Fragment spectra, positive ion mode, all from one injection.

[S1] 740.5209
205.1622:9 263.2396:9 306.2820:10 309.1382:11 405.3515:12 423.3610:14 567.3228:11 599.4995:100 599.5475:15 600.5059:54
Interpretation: Fragments are those of a phosphatidylethanolamine. Mass fits PE 36:4, C41H74NO8P, as [M+H]+. tR 10.7 min.
Annotated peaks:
405.3515 C30H45+

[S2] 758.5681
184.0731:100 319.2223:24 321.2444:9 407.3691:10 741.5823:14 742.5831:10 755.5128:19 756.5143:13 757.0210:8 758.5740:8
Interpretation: [M+H]+ of PC 34:2, C42H80NO8P (rule-based lipid annotation). Sum composition; the individual chains are not resolved. tR 10.9 min.
Annotated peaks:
184.0731 C5H15NO4P+
758.5740 C42H81NO8P+ precursor

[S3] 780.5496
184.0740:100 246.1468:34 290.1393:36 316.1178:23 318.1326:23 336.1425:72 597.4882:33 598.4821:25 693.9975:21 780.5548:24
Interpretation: phosphatidylcholine; PC 36:5; C44H78NO8P; [M+H]+. Only the total of carbons and double bonds is known. tR 11.0 min.
Annotated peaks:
184.0740 C5H15NO4P+
290.1393 C16H20NO4+
316.1178 C17H18NO5+
318.1326 C17H20NO5+
597.4882 C39H65O4+
780.5548 C44H79NO8P+ precursor

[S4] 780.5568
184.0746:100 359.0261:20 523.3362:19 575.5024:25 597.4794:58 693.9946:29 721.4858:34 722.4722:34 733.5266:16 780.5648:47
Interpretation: Fragments are those of a phosphatidylcholine. Mass fits PC 36:5, C44H78NO8P, as [M+H]+. Sum composition; the individual chains are not resolved. tR 11.1 min.
Annotated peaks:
184.0746 C12H10NO+
575.5024 C37H67O4+
722.4722 C40H69NO8P+ (C4H10 lost)

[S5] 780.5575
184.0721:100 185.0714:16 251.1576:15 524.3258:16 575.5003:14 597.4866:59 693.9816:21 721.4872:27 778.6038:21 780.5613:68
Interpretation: Level 3: PC 36:5 | C44H78NO8P | [M+H]+. tR 11.1 min.
Annotated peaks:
184.0721 C9H12O4+•
524.3258 C29H49O6P+•
575.5003 C37H67O4+
780.5613 C44H79NO8P+ precursor

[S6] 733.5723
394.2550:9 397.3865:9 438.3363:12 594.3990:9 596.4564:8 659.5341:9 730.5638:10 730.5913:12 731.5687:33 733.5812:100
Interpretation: Unknown. tR 11.2 min.

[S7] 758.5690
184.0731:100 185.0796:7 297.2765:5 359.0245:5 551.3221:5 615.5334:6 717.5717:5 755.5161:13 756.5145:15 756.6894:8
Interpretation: Lipid: PC 34:2 (C42H80NO8P, [M+H]+). Only the total of carbons and double bonds is known. tR 11.4 min.
Annotated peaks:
184.0731 C5H15NO4P+
615.5334 C40H71O4+

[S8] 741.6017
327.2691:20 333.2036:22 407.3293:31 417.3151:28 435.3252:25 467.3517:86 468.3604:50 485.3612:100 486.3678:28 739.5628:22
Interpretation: Ion formula C47H81O6+; adduct and structure open. Confidence 0.95. tR 11.9 min.
Annotated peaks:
327.2691 C23H35O+
407.3293 C29H43O+
467.3517 C31H47O3+
468.3604 C31H48O3+•
485.3612 C31H49O4+
486.3678 C31H50O4+•

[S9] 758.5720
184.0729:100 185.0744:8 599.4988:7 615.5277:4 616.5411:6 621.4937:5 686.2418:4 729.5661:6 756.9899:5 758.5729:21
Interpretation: phosphatidylcholine; PC 34:2; C42H80NO8P; [M+H]+. Sum composition; the individual chains are not resolved. tR 12.0 min.
Annotated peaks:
184.0729 C5H15NO4P+
616.5411 C36H75NO4P+
758.5729 C42H81NO8P+ precursor

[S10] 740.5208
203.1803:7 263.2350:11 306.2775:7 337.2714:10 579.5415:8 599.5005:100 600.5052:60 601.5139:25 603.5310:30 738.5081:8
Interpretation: PE 36:4, C41H74NO8P, [M+H]+; phosphatidylethanolamine by its class-specific fragments. tR 12.1 min.
Annotated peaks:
306.2775 C20H36NO+
599.5005 C39H67O4+

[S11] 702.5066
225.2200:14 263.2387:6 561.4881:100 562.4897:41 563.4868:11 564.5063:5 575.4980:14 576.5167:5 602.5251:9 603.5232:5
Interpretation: Lipid: PE 33:2 (C38H72NO8P, [M+H]+). Only the total of carbons and double bonds is known. tR 12.1 min.
Annotated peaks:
225.2200 C15H29O+
561.4881 C36H65O4+
602.5251 C35H73NO4P+ (C3O4 lost)

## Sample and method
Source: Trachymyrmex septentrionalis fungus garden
Mass spectrometer: maXis
Study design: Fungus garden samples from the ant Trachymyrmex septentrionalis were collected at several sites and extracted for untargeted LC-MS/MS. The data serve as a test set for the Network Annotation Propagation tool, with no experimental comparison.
Extract: dichloromethane/methanol
Material: fungus garden
Method: C18 reversed phase, ESI, maXis Q-TOF
Title: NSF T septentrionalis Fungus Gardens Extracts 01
